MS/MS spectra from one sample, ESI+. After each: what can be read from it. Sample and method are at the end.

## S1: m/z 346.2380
346.238 | 10 (precursor); 300.195 | 3; 274.215 | 3; 274.181 | 100 (C17H24NO2+ loss of C4H8O); 256.170 | 65 (C17H22NO+ loss of C4H10O2); 246.149 | 50 (C15H20NO2+); 228.138 | 28 (C15H18NO+); 211.206 | 37 (C14H27O+); 204.102 | 7 (C12H14NO2+); 202.086 | 6 (C12H12NO2+); 188.070 | 4 (C11H10NO2+); 186.091 | 9 (C12H12NO+); 172.112 | 3; 158.096 | 5 (C11H12N+); 136.112 | 3; 109.101 | 5 (C8H13+); 95.085 | 10 (C7H11+); 91.054 | 7 (C7H7+); 81.069 | 8 (C6H9+); 71.049 | 7 (C4H7O+); 69.070 | 4 (C5H9+); 67.054 | 5 (C5H7+)
Interpretation: Composition C21H32NO3+; not identified further. Retention 556 s.

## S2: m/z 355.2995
241.195 | 39 (C18H25+); 227.180 | 54 (C17H23+); 213.164 | 69 (C16H21+); 199.148 | 56 (C15H19+); 185.132 | 44 (C14H17+); 175.148 | 42 (C13H19+); 173.132 | 55 (C13H17+); 161.132 | 73 (C12H17+); 159.117 | 100 (C12H15+); 147.117 | 79 (C11H15+); 145.101 | 88 (C11H13+); 135.116 | 50 (C10H15+); 133.101 | 87 (C10H13+); 131.085 | 44 (C10H11+); 121.101 | 53 (C9H13+); 119.085 | 70 (C9H11+); 109.101 | 69 (C8H13+); 107.085 | 78 (C8H11+); 105.069 | 84 (C8H9+); 95.085 | 87 (C7H11+); 93.069 | 62 (C7H9+); 81.069 | 91 (C6H9+)
Interpretation: Composition C25H39O+; not identified further. Retention 556 s.

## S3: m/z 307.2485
271.171 | 5; 217.124 | 4; 195.123 | 12 (C8H19O5+); 191.107 | 32; 177.112 | 3; 173.096 | 6; 151.097 | 3; 145.102 | 5 (C11H13+); 133.086 | 30 (C6H13O3+); 121.101 | 5 (C9H13+); 119.085 | 4 (C9H11+); 105.070 | 4; 95.086 | 8 (C7H11+); 93.070 | 5 (C7H9+); 92.057 | 7; 91.054 | 18 (C7H7+); 89.060 | 100 (C4H9O2+); 87.044 | 3; 81.070 | 7 (C6H9+); 71.085 | 26 (C5H11+); 69.070 | 5 (C5H9+); 67.054 | 9 (C5H7+)
Interpretation: Ion C16H35O5+, likely [M+H]+ of C16H34O5; structure open. Retention 556 s.
Ranked candidates for C16H34O5 [M+H]+: 0.42 CCCCCCCCOCCOCCOCCOCCO | 0.58 other

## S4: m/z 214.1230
214.123 | 25 (precursor); 196.112 | 9 (C14H14N+ loss of H2O); 186.128 | 11 (C13H16N+ loss of CO); 181.089 | 10 (C13H11N+•); 172.112 | 6 (C12H14N+ loss of C2H2O); 172.076 | 37 (C11H10NO+ loss of C3H6); 168.081 | 5 (C12H10N+ loss of C2H6O); 167.073 | 6; 158.060 | 8 (C10H8NO+ loss of C4H8); 157.088 | 6; 156.081 | 9 (C11H10N+ loss of C3H6O); 144.081 | 100 (C10H10N+ loss of C4H6O); 131.930 | 6; 130.065 | 49 (C9H8N+ loss of C5H8O); 118.065 | 84 (C8H8N+ loss of C6H8O); 117.057 | 15 (C8H7N+•); 97.065 | 6 (C6H9O+); 90.903 | 6; 83.049 | 10 (C5H7O+); 79.054 | 10 (C6H7+); 55.054 | 14 (C4H7+); 55.018 | 7 (C3H3O+)
Interpretation: Composition C14H16NO+; not identified further. Class: Indoles and derivatives. Retention 556 s.

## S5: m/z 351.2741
303.231 | 4; 239.149 | 6 (C10H23O6+); 195.123 | 2; 178.033 | 1; 177.113 | 3; 171.117 | 1; 166.124 | 1; 151.096 | 3; 133.086 | 36 (C6H13O3+); 123.081 | 1; 109.101 | 1; 95.086 | 2; 93.070 | 1; 89.060 | 100 (C4H9O2+); 87.044 | 2; 81.070 | 2; 73.065 | 1; 71.085 | 15 (C5H11+); 69.070 | 3; 67.054 | 1
Interpretation: Ion C18H39O6+, likely [M+H]+ of C18H38O6; structure open. Class: Organooxygen compounds. Retention 558 s.
Ranked candidates for C18H38O6 [M+H]+: 0.50 3,6,9,12,15-Pentaoxatricosan-1-ol, CCCCCCCCOCCOCCOCCOCCOCCO | 0.04 CCCCCC(CC)OCCOCCOCCOCCOCCO | 0.46 other

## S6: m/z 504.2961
444.275 | 100 (C26H38NO5+ loss of C2H4O2); 426.265 | 13 (C26H36NO4+ loss of C2H6O3); 400.286 | 10 (C25H38NO3+); 356.259 | 14 (C23H34NO2+); 268.155 | 20 (C14H22NO4+); 208.134 | 19 (C12H18NO2+); 180.139 | 25 (C11H18NO+); 159.117 | 16 (C12H15+); 157.101 | 13 (C12H13+); 154.086 | 48 (C8H12NO2+); 147.117 | 10 (C11H15+); 145.101 | 17 (C11H13+); 133.101 | 13 (C10H13+); 128.107 | 36 (C7H14NO+); 119.086 | 12 (C9H11+); 110.096 | 31 (C7H12N+); 107.086 | 11 (C8H11+); 99.044 | 11 (C5H7O2+); 98.060 | 80 (C5H8NO+); 95.049 | 10 (C6H7O+); 93.070 | 11 (C7H9+); 81.070 | 11 (C6H9+)
Interpretation: Ion C28H42NO7+, likely [M+H]+ of C28H41NO7; structure open. Retention 558 s.
Ranked candidates: 0.18 CC(=O)OC(C)C=CC(=O)NC1CC(C)C(CC=C(C)C=CC2OC3(CC3)CC3(CO3)C2O)OC1C as [M+H]+ | 0.09 Spliceostatin B, C=C1CC(C=CC(C)=CCC2OC(C)C(NC(=O)C=CC(C)OC(C)=O)CC2C)OC(CC(=O)O)C1 as [M+H]+ | 0.03 COC1(C)CC2(CO2)C(O)C(C=CC(C)=CCC2OC(C)C(NC(=O)C=CC(C)OC(C)=O)CC2C)O1 as [M+H-H2O]+ | 0.70 other

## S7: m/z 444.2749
444.276 | 100 (precursor); 208.134 | 27 (C12H18NO2+); 185.133 | 10 (C14H17+); 180.139 | 17 (C11H18NO+); 171.117 | 10 (C13H15+); 159.117 | 15 (C12H15+); 157.101 | 13 (C12H13+); 154.086 | 28 (C8H12NO2+); 145.101 | 16 (C11H13+); 133.101 | 10 (C10H13+); 131.085 | 12 (C10H11+); 128.107 | 13 (C7H14NO+); 119.085 | 11 (C9H11+); 110.096 | 19 (C7H12N+); 109.065 | 9 (C7H9O+); 107.085 | 12 (C8H11+); 105.070 | 14 (C8H9+); 98.060 | 84 (C5H8NO+); 95.085 | 12 (C7H11+); 95.049 | 15 (C6H7O+); 93.070 | 11 (C7H9+); 81.070 | 21 (C6H9+)
Interpretation: Composition C26H38NO5+; not identified further. Retention 558 s.

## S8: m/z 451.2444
451.243 | 45 (precursor); 433.233 | 8 (C23H33N2O6+ loss of H2O); 395.181 | 9 (C19H27N2O7+ loss of C4H8); 377.170 | 11 (C19H25N2O6+ loss of C4H10O); 349.176 | 9 (C18H25N2O5+); 317.186 | 22 (C18H25N2O3+); 301.193 | 3; 264.269 | 4; 261.123 | 100 (C14H17N2O3+); 245.129 | 6 (C14H17N2O2+); 243.113 | 15 (C14H15N2O2+); 233.129 | 10 (C13H17N2O2+); 215.118 | 16 (C13H15N2O+); 201.139 | 13 (C13H17N2+); 191.082 | 26 (C10H11N2O2+); 189.139 | 3; 188.131 | 3; 163.087 | 6 (C9H11N2O+); 99.044 | 7 (C5H7O2+); 81.034 | 21 (C5H5O+); 71.049 | 3; 69.033 | 9 (C4H5O+)
Interpretation: Composition C23H35N2O7+; not identified further. Retention 559 s.

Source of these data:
Organism or sample type: Burkholderia
MS platform: Orbitrap ID-X
Preparation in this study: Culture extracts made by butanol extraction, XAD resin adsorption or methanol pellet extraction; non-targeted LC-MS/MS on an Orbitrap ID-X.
Sample metadata: method: Orbitrap ID-X LC-MS/MS; medium: 2S4G; extract: butanol
Project: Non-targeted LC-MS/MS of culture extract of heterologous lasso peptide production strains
